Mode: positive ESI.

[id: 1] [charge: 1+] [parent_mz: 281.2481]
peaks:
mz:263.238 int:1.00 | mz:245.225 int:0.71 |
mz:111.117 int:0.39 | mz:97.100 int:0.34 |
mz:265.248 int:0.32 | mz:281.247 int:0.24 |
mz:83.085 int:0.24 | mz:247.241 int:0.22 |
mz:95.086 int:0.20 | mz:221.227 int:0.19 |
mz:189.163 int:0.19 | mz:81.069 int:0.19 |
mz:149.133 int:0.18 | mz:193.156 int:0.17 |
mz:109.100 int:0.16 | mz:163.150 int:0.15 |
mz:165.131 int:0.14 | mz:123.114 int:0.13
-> The ion is C18H33O2+. Likely class: Fatty Acyls. Confidence 1.00. Elutes at 6.5 min.
Peaks:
81.069: C6H9+
83.085: C6H11+
95.086: C7H11+
97.100: C7H13+
111.117: C8H15+
149.133: C11H17+
221.227: C16H29+ (C2H4O2 lost)
245.225: C18H29+ (2 H2O lost)
263.238: C18H31O+ (H2O lost)
281.247: precursor

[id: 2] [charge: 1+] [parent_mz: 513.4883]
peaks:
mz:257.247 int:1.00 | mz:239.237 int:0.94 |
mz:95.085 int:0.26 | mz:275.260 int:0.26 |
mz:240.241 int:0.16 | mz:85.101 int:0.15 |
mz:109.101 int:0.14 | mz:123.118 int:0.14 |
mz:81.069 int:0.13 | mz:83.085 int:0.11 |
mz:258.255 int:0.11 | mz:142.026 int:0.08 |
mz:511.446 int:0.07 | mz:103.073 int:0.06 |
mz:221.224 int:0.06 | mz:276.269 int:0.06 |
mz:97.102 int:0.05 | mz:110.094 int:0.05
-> The ion is C32H65O4+. Likely class: Fatty Acyls. Confidence 1.00. Elutes at 6.9 min.
Peaks:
81.069: C6H9+
83.085: C6H11+
85.101: C6H13+
95.085: C7H11+
109.101: C8H13+
221.224: C16H29+
239.237: C16H31O+
257.247: C16H33O2+

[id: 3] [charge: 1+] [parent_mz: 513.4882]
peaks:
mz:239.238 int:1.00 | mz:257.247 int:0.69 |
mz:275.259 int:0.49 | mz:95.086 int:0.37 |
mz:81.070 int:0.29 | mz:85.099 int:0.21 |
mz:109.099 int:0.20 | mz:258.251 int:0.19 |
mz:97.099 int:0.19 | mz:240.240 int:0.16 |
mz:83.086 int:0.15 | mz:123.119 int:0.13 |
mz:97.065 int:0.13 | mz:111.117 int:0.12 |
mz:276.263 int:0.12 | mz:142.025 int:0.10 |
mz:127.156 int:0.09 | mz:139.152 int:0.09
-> The ion is C32H65O4+. Confidence 1.00. Elutes at 6.9 min.
Peaks:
81.070: C6H9+
83.086: C6H11+
95.086: C7H11+
97.065: C6H9O+
111.117: C8H15+
239.238: C16H31O+
257.247: C16H33O2+
275.259: C16H35O3+

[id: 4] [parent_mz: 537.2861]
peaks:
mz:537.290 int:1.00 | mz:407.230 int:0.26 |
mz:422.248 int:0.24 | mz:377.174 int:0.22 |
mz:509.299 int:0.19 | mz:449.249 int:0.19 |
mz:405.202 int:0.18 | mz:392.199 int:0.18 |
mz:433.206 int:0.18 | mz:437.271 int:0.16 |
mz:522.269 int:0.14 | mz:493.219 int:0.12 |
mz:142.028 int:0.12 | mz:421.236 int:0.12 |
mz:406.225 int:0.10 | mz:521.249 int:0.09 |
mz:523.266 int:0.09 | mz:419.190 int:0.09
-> Unassigned. Elutes at 6.4 min.

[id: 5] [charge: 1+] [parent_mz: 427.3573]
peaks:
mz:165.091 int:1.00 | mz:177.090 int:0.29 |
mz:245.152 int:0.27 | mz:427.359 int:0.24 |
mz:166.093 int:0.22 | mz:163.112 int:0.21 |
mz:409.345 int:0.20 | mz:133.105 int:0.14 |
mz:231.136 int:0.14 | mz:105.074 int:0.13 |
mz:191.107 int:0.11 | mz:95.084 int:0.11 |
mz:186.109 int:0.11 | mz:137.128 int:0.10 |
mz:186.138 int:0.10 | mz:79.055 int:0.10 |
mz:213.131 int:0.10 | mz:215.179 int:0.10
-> The ion is C29H47O2+. Confidence 0.97. Elutes at 6.7 min.
Possible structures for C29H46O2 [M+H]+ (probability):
CC(C)=CCCC(C)=CCCC(C)CCCC1(C)CCc2c(C)c(O)c(C)c(C)c2O1, p=0.10
Cc1c(C)c2c(c(C)c1O)CCC(C)(CCCC(C)CC=CC(C)C=CCC(C)C)O2, p=0.09
not listed, p=0.81
Peaks:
79.055: C6H7+
163.112: C11H15O+
165.091: C10H13O2+
177.090: C11H13O2+
191.107: C12H15O2+
215.179: C16H23+
231.136: C15H19O2+
245.152: C16H21O2+
409.345: C29H45O+ (H2O lost)
427.359: precursor

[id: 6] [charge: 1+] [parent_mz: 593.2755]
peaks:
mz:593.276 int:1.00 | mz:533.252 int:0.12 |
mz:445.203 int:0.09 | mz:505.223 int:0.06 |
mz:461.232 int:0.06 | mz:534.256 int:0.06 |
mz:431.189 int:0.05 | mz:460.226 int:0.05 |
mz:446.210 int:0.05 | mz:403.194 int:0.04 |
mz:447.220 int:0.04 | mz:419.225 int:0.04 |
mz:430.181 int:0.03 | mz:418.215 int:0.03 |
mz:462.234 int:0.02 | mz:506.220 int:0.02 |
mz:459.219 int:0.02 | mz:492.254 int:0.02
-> Likely formula C35H36N4O5 ([M+H]+, ion C35H37N4O5+). Likely class: Tetrapyrroles and derivatives. Confidence 1.00. Elutes at 6.8 min.
Possible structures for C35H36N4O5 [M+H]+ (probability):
C=CC1=C(C)C2=NC1=Cc1[nH]c(c(CCC(=O)OC)c1C)C=C1N=C(C=C3N=C(O2)C(C=C)=C3C)C(C)=C1CCC(=O)OC, p=0.12
C=CC1=C(C)c2cc3[nH]c(c4c5[nH]c(cc6nc(cc1n2)C(C)=C6CC)c(C)c5C(=O)OC4=O)C(CCC(=O)OCC)C3C, p=0.10
C=CC1=C(C)C2=NC1=CC1=NC(=CC3=NC(=CC4=NC(=C2)C(C)=C4CCC(=O)OC)C2(CCC(=O)O2)C3(C)O)C(CC)=C1C (in silico), p=0.04
not listed, p=0.74
Peaks:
403.194: C20H27N4O5+
418.215: C30H28NO+
430.181: C30H24NO2+
431.189: C30H25NO2+•
445.203: C29H25N4O+
446.210: C31H28NO2+
447.220: C29H27N4O+
459.219: C30H27N4O+
460.226: C32H30NO2+
461.232: C30H29N4O+
492.254: C33H34NO3+
505.223: C31H29N4O3+ (C4H8O2 lost)
533.252: C33H33N4O3+ (C2H4O2 lost)
593.276: precursor

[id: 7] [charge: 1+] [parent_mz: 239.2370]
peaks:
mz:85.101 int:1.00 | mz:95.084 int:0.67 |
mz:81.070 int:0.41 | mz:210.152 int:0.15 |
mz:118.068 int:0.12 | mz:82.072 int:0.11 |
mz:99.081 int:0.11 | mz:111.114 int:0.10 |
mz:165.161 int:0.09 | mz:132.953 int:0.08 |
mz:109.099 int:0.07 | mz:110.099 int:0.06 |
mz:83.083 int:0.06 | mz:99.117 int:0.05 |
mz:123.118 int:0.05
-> The ion is C16H31O+. Likely class: Fatty Acyls. May be an in-source fragment. Confidence 1.00. Elutes at 6.9 min.
Peaks:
81.070: C6H9+
85.101: C6H13+
95.084: C7H11+
99.081: C6H11O+
99.117: C7H15+

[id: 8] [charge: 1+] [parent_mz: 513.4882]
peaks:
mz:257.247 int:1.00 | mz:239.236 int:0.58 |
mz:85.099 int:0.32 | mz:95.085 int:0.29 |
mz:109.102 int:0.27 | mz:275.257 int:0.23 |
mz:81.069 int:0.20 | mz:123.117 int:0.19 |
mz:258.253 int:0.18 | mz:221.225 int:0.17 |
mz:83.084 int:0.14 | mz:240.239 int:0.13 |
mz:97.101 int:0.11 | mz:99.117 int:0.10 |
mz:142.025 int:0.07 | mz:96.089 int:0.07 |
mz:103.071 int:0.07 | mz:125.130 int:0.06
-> The ion is C32H65O4+. Confidence 1.00. Elutes at 6.9 min.
Peaks:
81.069: C6H9+
95.085: C7H11+
97.101: C7H13+
99.117: C7H15+
109.102: C8H13+
123.117: C9H15+
221.225: C16H29+
239.236: C16H31O+
257.247: C16H33O2+
275.257: C16H35O3+

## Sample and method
Sample origin: Homo sapiens
Mass spectrometer: maXis
Run details: material: feces; clinical group: healthy; method: reverse phase C18, ESI positive, maXis II; extract: methanol-water (1:1)
Data set: twin study
